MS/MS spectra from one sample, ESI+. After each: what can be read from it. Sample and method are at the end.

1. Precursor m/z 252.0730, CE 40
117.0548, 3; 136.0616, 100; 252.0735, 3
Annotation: C9H10N5O4+; most likely C9H9N5O4 as [M+H]+. No structure assigned. Estimated probability 0.99. tR 3.0 min.
Structure candidates for C9H9N5O4 [M+H]+, most likely first: 2-(6-aminopurin-9-yl)butanedioic acid, Nc1ncnc2c1ncn2C(CC(=O)O)C(=O)O: 0.43; 2-(9H-purin-6-ylamino)butanedioic acid, O=C(O)CC(Nc1ncnc2[nH]cnc12)C(=O)O: 0.33; none of these: 0.24

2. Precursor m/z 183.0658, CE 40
55.9353, 13; 72.9376, 8; 90.9480, 8; 95.0496, 27 "C6H7O+ (C3H4O3 lost)"; 105.0339, 100 "C7H5O+ (C2H6O3 lost)"; 105.9352, 25; 106.9352, 12; 123.0443, 31 "C7H7O2+ (C2H4O2 lost)"; 123.9457, 9; 136.9732, 10; 137.0600, 9 "C8H9O2+ (CH2O2 lost)"; 148.0390, 8; 150.9616, 15; 151.0390, 8 "C8H7O3+ (CH4O lost)"; 155.0712, 9 "C8H11O3+ (CO lost)"; 166.0488, 13; 168.9742, 12; 183.0661, 20 "C9H11O4+ (precursor)"
Annotation: The ion is C9H11O4+. Estimated probability 0.92. tR 3.1 min.

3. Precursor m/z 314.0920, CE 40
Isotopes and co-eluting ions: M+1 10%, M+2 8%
97.0289, 39 "C5H5O2+"; 136.0618, 100 "C5H6N5+ protonated adenine"; 164.0568, 9 "C6H6N5O+"; 215.7619, 6; 296.0806, 4; 314.0875, 20
Annotation: [M+H]+ of 5'-Deoxy-5'-(methylsulfinyl)adenosine (C11H15N5O4S); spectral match. CS(=O)CC1OC(n2cnc3c(N)ncnc32)C(O)C1O. Belongs to Nucleosides, nucleotides, and analogues / 5'-deoxyribonucleosides. tR 3.1 min.

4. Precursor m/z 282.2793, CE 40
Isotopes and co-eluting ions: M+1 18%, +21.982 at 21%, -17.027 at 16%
55.0549, 17 "C4H7+"; 57.0706, 20 "C4H9+"; 69.0704, 24 "C5H9+"; 71.0860, 9 "C5H11+"; 81.0704, 12 "C6H9+"; 83.0860, 21 "C6H11+"; 95.0858, 12 "C7H11+"; 97.1016, 18 "C7H13+"; 109.1010, 8 "C8H13+"; 111.1167, 8 "C8H15+"; 180.8882, 7; 197.8910, 9; 216.1035, 19; 247.2424, 17 "C18H31+ (H2O + NH3 lost)"; 253.8805, 14; 263.9047, 8; 265.2525, 18 "C18H33O+ (NH3 lost)"; 282.2787, 100 "C18H36NO+ (precursor)"
Annotation: The ion is C18H36NO+. Class: Fatty Acyls. Estimated probability 0.98. tR 3.6 min.

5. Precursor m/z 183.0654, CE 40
55.9352, 12; 72.9379, 8; 95.0497, 24 "C6H7O+ (C3H4O3 lost)"; 105.0339, 100 "C7H5O+ (C2H6O3 lost)"; 105.9353, 20; 106.9357, 11; 123.0443, 27 "C7H7O2+ (C2H4O2 lost)"; 123.9457, 10; 136.9728, 11; 137.0596, 10 "C8H9O2+ (CH2O2 lost)"; 140.0469, 7; 148.0398, 7; 150.9627, 14; 155.0706, 9 "C8H11O3+ (CO lost)"; 165.0557, 6 "C9H9O3+ (H2O lost)"; 166.0502, 14; 168.9747, 11; 183.0663, 28 "C9H11O4+ (precursor)"
Annotation: The ion is C9H11O4+. Estimated probability 0.92. tR 3.6 min.

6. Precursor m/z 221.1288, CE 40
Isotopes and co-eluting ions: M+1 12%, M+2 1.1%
58.0659, 27 "C3H8N+"; 74.0606, 1; 104.1074, 2; 148.0760, 2 "C9H10NO+ (C3H7NO lost)"; 158.0603, 1 "C10H8NO+ (C2H9NO lost)"; 160.0757, 2 "C10H10NO+ (C2H7NO lost)"; 175.0873, 1 "C10H11N2O+ (C2H6O lost)"; 221.1285, 100 "C12H17N2O2+ (precursor)"
Annotation: C12H17N2O2+; most likely C12H16N2O2 as [M+H]+. No structure assigned. Estimated probability 0.81. tR 3.7 min.
Structure candidates for C12H16N2O2 [M+H]+, most likely first: O=c1cccc2n1CC1CC2CN(CO)C1: 0.46; C[N+]1([O-])CC2CC(C1)c1cccc(=O)n1C2: 0.03; none of these: 0.51

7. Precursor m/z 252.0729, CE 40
117.0548, 3; 136.0615, 100; 162.0774, 4 "C7H8N5+ (C2H2O4 lost)"; 252.0733, 6 "C9H10N5O4+ (precursor)"
Annotation: C9H10N5O4+; most likely C9H9N5O4 as [M+H]+. No structure assigned. Estimated probability 0.99. tR 3.8 min.
Structure candidates for C9H9N5O4 [M+H]+, most likely first: 2-(6-aminopurin-9-yl)butanedioic acid, Nc1ncnc2c1ncn2C(CC(=O)O)C(=O)O: 0.43; 2-(9H-purin-6-ylamino)butanedioic acid, O=C(O)CC(Nc1ncnc2[nH]cnc12)C(=O)O: 0.33; none of these: 0.24

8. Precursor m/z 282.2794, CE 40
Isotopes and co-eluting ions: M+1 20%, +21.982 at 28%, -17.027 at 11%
55.0551, 13 "C4H7+"; 57.0705, 18 "C4H9+"; 69.0705, 25 "C5H9+"; 71.0862, 10 "C5H11+"; 81.0705, 12 "C6H9+"; 83.0860, 22 "C6H11+"; 95.0857, 9 "C7H11+"; 97.1015, 17 "C7H13+"; 100.0757, 7 "C5H10NO+"; 109.1012, 8 "C8H13+"; 111.1169, 10 "C8H15+"; 135.1166, 8 "C10H15+"; 197.8905, 10; 215.8997, 21; 247.2426, 16 "C18H31+ (H2O + NH3 lost)"; 253.8812, 12; 265.2531, 18 "C18H33O+ (NH3 lost)"; 282.2789, 100 "C18H36NO+ (precursor)"
Annotation: The ion is C18H36NO+. Class: Fatty Acyls. Estimated probability 0.98. tR 3.9 min.

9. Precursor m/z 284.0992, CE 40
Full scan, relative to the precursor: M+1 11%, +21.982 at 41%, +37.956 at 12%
135.0303, 3; 152.0566, 100 "C5H6N5O+"; 153.0411, 3
Annotation: C10H14N5O5+; most likely C10H13N5O5 as [M+H]+. No structure assigned. Class: Purine nucleosides. Estimated probability 1.00. tR 4.0 min.
Structure candidates for C10H13N5O5 [M+H]+, most likely first: Guanosine, Nc1nc2c(ncn2C2OC(CO)C(O)C2O)c(=O)[nH]1: 0.38; none of these: 0.62

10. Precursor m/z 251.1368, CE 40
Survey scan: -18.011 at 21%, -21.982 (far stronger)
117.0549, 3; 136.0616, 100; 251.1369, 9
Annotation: The ion is C11H20N2NaO3+. This ion alone may not settle the call. Estimated probability 0.97. tR 4.1 min.

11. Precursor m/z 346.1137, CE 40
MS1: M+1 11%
148.0394, 32 "C8H6NO2+"; 166.0500, 84 "C8H8NO3+"; 167.0537, 3; 184.0606, 100 "C8H10NO4+"; 185.0641, 7; 213.9640, 50; 300.9538, 11; 346.1129, 8 "C14H20NO9+ (precursor)"
Annotation: C14H20NO9+; most likely C14H19NO9 as [M+H]+. No structure assigned. Estimated probability 0.96. tR 4.6 min.

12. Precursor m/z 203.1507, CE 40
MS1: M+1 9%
72.0814, 6 "C4H10N+"; 73.0651, 3; 84.0813, 6; 86.0969, 9; 90.0555, 3; 102.0553, 23 "C4H8NO2+"; 130.0654, 6; 143.1179, 46 "C7H15N2O+ (CH4N2O lost)"; 144.1019, 89 "C7H14NO2+ (CH5N3 lost)"; 154.0973, 4; 157.0763, 14; 161.1287, 5 "C7H17N2O2+ (CH2N2 lost)"; 186.1238, 14 "C8H16N3O2+ (NH3 lost)"; 189.0017, 6; 203.1504, 100 "C8H19N4O2+ (precursor)"
Annotation: Level 3: related to the [M+H]+ ion of a known compound, C=CC(=O)NCCCCN=C(N)N, with +H2O (+18.0106 Da). Ion formula C8H19N4O2+. The formula is firmer than the structure. tR 4.6 min.

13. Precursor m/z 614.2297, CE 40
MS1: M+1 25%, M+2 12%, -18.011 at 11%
69.0344, 23 "C4H5O+"; 85.0289, 100 "C4H5O2+"; 97.0291, 44 "C5H5O2+"; 127.0391, 37 "C6H7O3+"; 145.0501, 55 "C6H9O4+"; 163.0603, 49 "C6H11O5+"; 300.9764, 36; 325.1136, 21 "C12H21O10+"; 328.3296, 18
Annotation: The ion is C24H40NO17+. Estimated probability 1.00. tR 4.6 min.

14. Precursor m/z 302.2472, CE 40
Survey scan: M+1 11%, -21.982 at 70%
55.0552, 5 "C4H7+"; 55.9353, 4; 67.0781, 4; 72.9379, 4; 83.0864, 6 "C6H11+"; 84.0809, 4 "C5H10N+"; 87.9777, 5; 110.0717, 5; 164.1074, 14 "C10H14NO+"; 172.1372, 4; 220.1707, 12 "C14H22NO+ (C6H10 lost)"; 287.8596, 5; 302.2475, 100 "C20H32NO+ (precursor)"
Annotation: The ion is C20H32NO+. Estimated probability 0.94. tR 4.7 min.
Structure candidates, most likely first: C[N+]1(CCC(O)(c2ccccc2)C2CCCCC2)CCCC1 as [M]+: 0.30; 7-cyclohexyliminodispiro[5.1.58.16]tetradecan-14-one, O=C1C2(CCCCC2)C(=NC2CCCCC2)C12CCCCC2 as [M+H]+: 0.05; none of these: 0.65

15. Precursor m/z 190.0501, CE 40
55.9352, 11; 71.9300, 4; 72.9378, 4; 90.9482, 10; 102.9481, 5; 105.9352, 8; 123.9455, 4; 130.9791, 7; 144.0445, 4 "C9H6NO+ (CH2O2 lost)"; 144.1383, 4; 148.9897, 3; 149.9611, 3; 162.0549, 100 "C9H8NO2+ (CO lost)"; 163.9767, 3; 175.9758, 3; 190.0499, 66 "C10H8NO3+ (precursor)"
Annotation: The ion is C10H8NO3+. Estimated probability 0.99. tR 4.7 min.
Structure candidates for C10H7NO3 [M+H]+, most likely first: Kynurenic acid, O=C(O)c1cc(=O)c2ccccc2[nH]1: 0.26; 8-hydroxy-2-quinolinecarboxylic acid, O=C(O)c1ccc2cccc(O)c2n1: 0.07; (4-oxo-1H-quinolin-2-yl) formate, O=COc1cc(=O)c2ccccc2[nH]1: 0.04; none of these: 0.63

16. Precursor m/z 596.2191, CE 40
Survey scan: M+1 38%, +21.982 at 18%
69.0344, 18 "C4H5O+"; 81.0341, 9 "C5H5O+"; 85.0290, 82 "C4H5O2+"; 97.0289, 28 "C5H5O2+"; 110.0604, 100 "C6H8NO+"; 127.0392, 19 "C6H7O3+"; 134.0600, 21 "C8H8NO+"; 145.0497, 32 "C6H9O4+"; 152.0708, 20 "C8H10NO2+"; 163.0603, 17 "C6H11O5+"; 176.0710, 8 "C10H10NO2+"; 216.8982, 16; 216.9246, 14; 236.0926, 12 "C12H14NO4+"; 254.1026, 19 "C12H16NO5+"; 272.1131, 44 "C12H18NO6+"; 434.1650, 24; 596.2192, 13 "C24H38NO16+ (precursor)"
Annotation: C24H38NO16+; most likely C24H37NO16 as [M+H]+. No structure assigned. Estimated probability 0.99. tR 4.7 min.

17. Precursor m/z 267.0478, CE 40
103.0390, 8 "C4H7O3+"; 119.0491, 7 "C8H7O+"; 124.0393, 8; 136.0618, 16; 147.0444, 18 "C9H7O2+"; 152.0568, 16; 153.0548, 25 "C8H9O3+"; 162.0310, 11 "C9H6O3+•"; 177.0548, 100; 192.0417, 11 "C10H8O4+•"; 203.0700, 10; 205.0499, 9; 207.0654, 25; 208.8836, 7; 231.0658, 10; 249.0763, 10; 253.8807, 8; 267.0475, 19 "C10H12NaO7+ (precursor)"
Annotation: The ion is C10H12NaO7+. This ion alone may not settle the call. Estimated probability 0.97. tR 4.7 min.

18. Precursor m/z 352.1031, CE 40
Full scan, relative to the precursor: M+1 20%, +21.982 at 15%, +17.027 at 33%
85.0289, 4 "C4H5O2+"; 144.1379, 6; 162.0550, 54 "C9H8NO2+"; 163.0589, 5; 190.0293, 4; 190.0499, 100 "C10H8NO3+"; 190.1439, 8; 191.0548, 5; 236.9889, 4; 300.9610, 7; 352.1082, 6
Annotation: C16H18NO8+; most likely C16H17NO8 as [M+H]+. No structure assigned. Estimated probability 0.98. tR 4.7 min.

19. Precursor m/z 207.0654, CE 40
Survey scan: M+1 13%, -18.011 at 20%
84.9602, 9; 91.0546, 17 "C7H7+"; 103.0545, 9 "C8H7+"; 105.0701, 6 "C8H9+"; 119.0493, 44 "C8H7O+ (C3H4O3 lost)"; 133.0283, 15 "C8H5O2+ (C3H6O2 lost)"; 133.0648, 12 "C9H9O+ (C2H2O3 lost)"; 137.0597, 11 "C8H9O2+ (C3H2O2 lost)"; 146.0600, 10; 147.0440, 100 "C9H7O2+ (C2H4O2 lost)"; 161.0598, 42 "C10H9O2+ (CH2O2 lost)"; 164.0705, 16; 165.0547, 7 "C9H9O3+ (C2H2O lost)"; 175.0390, 33 "C10H7O3+ (CH4O lost)"; 179.0706, 19 "C10H11O3+ (CO lost)"; 189.0554, 33 "C11H9O3+ (H2O lost)"; 189.1030, 6; 207.0654, 92 "C11H11O4+ (precursor)"
Annotation: The ion is C11H11O4+. Estimated probability 1.00. tR 4.7 min.

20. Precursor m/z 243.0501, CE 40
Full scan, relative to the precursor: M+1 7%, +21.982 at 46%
99.0439, 9 "C5H7O2+"; 111.0443, 21 "C6H7O2+"; 124.0159, 13 "C6H4O3+•"; 127.0381, 12; 127.0495, 19; 151.0388, 14 "C8H7O3+ (C2H4O4 lost)"; 155.0339, 100 "C7H7O4+ (C3H4O3 lost)"; 169.0488, 8; 179.0333, 13; 181.0497, 15 "C9H9O4+ (CH2O3 lost)"; 183.0289, 91 "C8H7O5+ (C2H4O2 lost)"; 183.9119, 8; 184.9118, 12; 197.0446, 34 "C9H9O5+ (CH2O2 lost)"; 214.0429, 16; 214.0691, 20; 225.0379, 9; 243.0499, 20 "C10H11O7+ (precursor)"
Annotation: The ion is C10H11O7+. Estimated probability 0.95. tR 4.7 min.

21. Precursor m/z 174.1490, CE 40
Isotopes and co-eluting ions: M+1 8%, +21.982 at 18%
58.0658, 9 "C3H8N+"; 59.0736, 7; 60.0814, 22 "C3H10N+"; 69.0705, 3 "C5H9+"; 73.0654, 2 "C4H9O+"; 84.9602, 2; 129.1023, 1; 147.0442, 1; 160.0139, 2; 161.0095, 1; 174.1486, 100 "C9H20NO2+ (precursor)"
Annotation: The ion is C9H20NO2+. Class: Carboxylic acids and derivatives. Estimated probability 1.00. tR 4.7 min.

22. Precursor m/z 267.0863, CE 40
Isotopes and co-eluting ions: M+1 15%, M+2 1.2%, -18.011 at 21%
97.0288, 6 "C5H5O2+"; 103.0393, 6 "C4H7O3+"; 119.0494, 6 "C8H7O+"; 147.0441, 18 "C9H7O2+"; 153.0546, 29 "C8H9O3+"; 161.0598, 5 "C10H9O2+"; 162.0312, 10; 177.0547, 100 "C10H9O3+ (C3H6O3 lost)"; 178.0585, 5; 179.0703, 7 "C10H11O3+ (C3H4O3 lost)"; 189.0548, 6 "C11H9O3+ (C2H6O3 lost)"; 192.0419, 8; 203.0703, 9 "C12H11O3+ (CH2O2 + H2O lost)"; 205.0497, 9 "C11H9O4+ (C2H6O2 lost)"; 207.0654, 22 "C11H11O4+ (C2H4O2 lost)"; 231.0654, 10 "C13H11O4+ (2 H2O lost)"; 249.0757, 10 "C13H13O5+ (H2O lost)"; 267.0859, 29 "C13H15O6+ (precursor)"
Annotation: The ion is C13H15O6+. Estimated probability 0.95. tR 4.7 min.

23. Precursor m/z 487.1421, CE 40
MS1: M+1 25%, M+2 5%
85.0290, 2 "C4H5O2+"; 97.0284, 1 "C5H5O2+"; 113.0208, 1 "C3H6NaO3+"; 127.0388, 1 "C6H7O3+"; 145.0493, 1 "C6H9O4+"; 162.0288, 1 "C7H7NaO3+•"; 163.0603, 1 "C6H11O5+"; 169.0479, 1 "C6H10NaO4+"; 185.0427, 1 "C6H10NaO5+"; 201.0373, 1 "C6H10NaO6+"; 203.0531, 1 "C6H12NaO6+"; 245.0642, 1 "C8H14NaO7+"; 259.0790, 1 "C9H16NaO7+"; 325.0893, 1 "C13H18NaO8+"; 331.1013, 1 "C12H20NaO9+"; 347.0952, 3 "C12H20NaO10+"; 487.1419, 100 "C19H28NaO13+ (precursor)"
Annotation: C19H28NaO13+; most likely C19H28O13 as [M+Na]+. No structure assigned. Estimated probability 0.96. tR 4.7 min.

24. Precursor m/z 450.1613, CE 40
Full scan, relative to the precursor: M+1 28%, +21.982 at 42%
69.0340, 11 "C4H5O+"; 81.0339, 12 "C5H5O+"; 81.0449, 5; 85.0286, 12 "C4H5O2+"; 97.0289, 4 "C5H5O2+"; 99.0447, 4 "C5H7O2+"; 106.0291, 40 "C6H4NO+"; 109.0283, 8 "C6H5O2+"; 124.0396, 100 "C6H6NO2+"; 127.0388, 9 "C6H7O3+"; 143.0813, 17; 217.2411, 5; 217.2666, 23; 250.0719, 8; 268.0816, 75 "C12H14NO6+"; 300.9632, 5; 333.0844, 8; 450.1667, 45 "C18H28NO12+ (precursor)"
Annotation: C18H28NO12+; most likely C18H27NO12 as [M+H]+. No structure assigned. Class: Fatty Acyls. Estimated probability 0.97. tR 4.7 min.
Structure candidates for C18H27NO12 [M+H]+, most likely first: O=C(OCC1OC(OCC(O)C(O)C(O)C(O)CO)C(O)C(O)C1O)c1cccnc1 (in silico): 0.10; O=C(OCC1OC(OC(C(O)CO)C(O)C(O)CO)C(O)C(O)C1O)c1cccnc1 (in silico): 0.08; none of these: 0.82

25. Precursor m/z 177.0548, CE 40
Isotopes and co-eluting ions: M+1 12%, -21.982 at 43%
84.9602, 4; 91.0546, 1 "C7H7+ (C3H2O3 lost)"; 114.9844, 1; 117.0337, 1; 119.0495, 1; 121.0649, 2 "C8H9O+ (C2O2 lost)"; 130.9791, 2; 134.0363, 8 "C8H6O2+•"; 145.0279, 1 "C9H5O2+ (CH4O lost)"; 148.9898, 1; 149.0599, 3 "C9H9O2+ (CO lost)"; 160.0758, 5; 162.0311, 34 "C9H6O3+•"; 163.0350, 1; 177.0544, 100 "C10H9O3+ (precursor)"
Annotation: The ion is C10H9O3+. Estimated probability 1.00. tR 4.7 min.

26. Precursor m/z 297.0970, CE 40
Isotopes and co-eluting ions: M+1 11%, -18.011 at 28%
103.0392, 18 "C4H7O3+"; 123.0443, 19 "C7H7O2+"; 146.0362, 14 "C9H6O2+•"; 147.0441, 32 "C9H7O2+"; 166.0726, 23; 177.0547, 24 "C10H9O3+"; 183.0653, 80 "C9H11O4+"; 192.0423, 20 "C10H8O4+•"; 205.0496, 15 "C11H9O4+ (C3H8O3 lost)"; 207.0655, 100 "C11H11O4+ (C3H6O3 lost)"; 209.0801, 15; 222.0517, 20; 233.0799, 17; 235.0597, 16 "C12H11O5+ (C2H6O2 lost)"; 237.0761, 34 "C12H13O5+ (C2H4O2 lost)"; 261.0754, 22 "C14H13O5+ (2 H2O lost)"; 279.0869, 28 "C14H15O6+ (H2O lost)"; 297.0979, 47 "C14H17O7+ (precursor)"
Annotation: Best ion formula, uncertain: C14H17O7+. Estimated probability 0.81. tR 4.8 min.

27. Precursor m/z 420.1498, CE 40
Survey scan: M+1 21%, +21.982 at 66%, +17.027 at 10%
69.0342, 8 "C4H5O+"; 78.0343, 6 "C5H4N+"; 81.0342, 12 "C5H5O+"; 85.0288, 6 "C4H5O2+"; 97.0284, 4 "C5H5O2+"; 99.0443, 5 "C5H7O2+"; 106.0291, 45 "C6H4NO+"; 109.0284, 7 "C6H5O2+"; 124.0394, 100 "C6H6NO2+"; 127.0390, 7 "C6H7O3+"; 145.0280, 10 "C9H5O2+"; 177.0553, 13 "C10H9O3+"; 250.0713, 18; 268.0816, 76 "C12H14NO6+"; 269.0836, 6; 300.9610, 14; 333.0838, 7 "C13H17O10+ (C4H9NO lost)"; 420.1489, 30 "C17H26NO11+ (precursor)"
Annotation: C17H26NO11+; most likely C17H25NO11 as [M+H]+. No structure assigned. Class: Fatty Acyls. Estimated probability 0.97. tR 4.8 min.
Structure candidates for C17H25NO11 [M+H]+, most likely first: O=C(OCC1OC(OCC(O)C(O)C(O)CO)C(O)C(O)C1O)c1cccnc1 (in silico): 0.16; O=C(OCC1OC(OC(C(O)CO)C(O)CO)C(O)C(O)C1O)c1cccnc1 (in silico): 0.03; O=C(OCC1OC(OC(CO)C(O)C(O)CO)C(O)C(O)C1O)c1cccnc1 (in silico): 0.03; none of these: 0.78

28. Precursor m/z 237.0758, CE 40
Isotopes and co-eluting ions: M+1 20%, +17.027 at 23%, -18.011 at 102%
58.0658, 12; 91.0546, 17 "C7H7+"; 93.0702, 8 "C7H9+"; 103.0547, 20 "C8H7+"; 107.0492, 13 "C7H7O+"; 121.0650, 33 "C8H9O+"; 131.0491, 17 "C9H7O+"; 131.0856, 21 "C10H11+"; 147.0435, 10 "C9H7O2+ (C3H6O3 lost)"; 149.0596, 27 "C9H9O2+ (C3H4O3 lost)"; 153.0548, 10 "C8H9O3+ (C4H4O2 lost)"; 177.0547, 66 "C10H9O3+ (C2H4O2 lost)"; 205.0496, 56 "C11H9O4+ (CH4O lost)"; 209.0810, 28 "C11H13O4+ (CO lost)"; 214.7651, 15; 214.7914, 12; 219.0656, 9 "C12H11O4+ (H2O lost)"; 237.0775, 100 "C12H13O5+ (precursor)"
Annotation: The ion is C12H13O5+. Estimated probability 1.00. tR 4.8 min.

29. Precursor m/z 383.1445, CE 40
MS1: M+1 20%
85.0289, 24 "C4H5O2+"; 109.0287, 19 "C6H5O2+"; 130.0651, 53 "C9H8N+"; 136.0616, 22 "C4H10NO4+"; 145.0764, 16 "C9H9N2+"; 157.0762, 50 "C10H9N2+"; 158.0597, 37 "C10H8NO+"; 175.0865, 60 "C10H11N2O+"; 183.0928, 18 "C12H11N2+"; 203.0816, 100 "C11H11N2O2+"; 217.0978, 28 "C12H13N2O2+"; 221.0921, 62 "C11H13N2O3+"; 245.0924, 28 "C13H13N2O3+"; 263.1029, 52 "C13H15N2O4+"; 300.9605, 21; 337.1003, 29; 365.1340, 50 "C17H21N2O7+ (H2O lost)"; 383.1447, 60 "C17H23N2O8+ (precursor)"
Annotation: C17H23N2O8+; most likely C17H22N2O8 as [M+H]+. No structure assigned. Estimated probability 0.91. tR 4.8 min.

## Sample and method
Source: Triticum aestivum
Mass spectrometer: Thermo Q Exactive HF-X Orbitrap
Extract: 80% methanol
Material: grain
Method: positive polarity, C18
Strain: Zhengmai 7698
Sample: cultivar: ZM7698; sample source: wheat grains
Dataset: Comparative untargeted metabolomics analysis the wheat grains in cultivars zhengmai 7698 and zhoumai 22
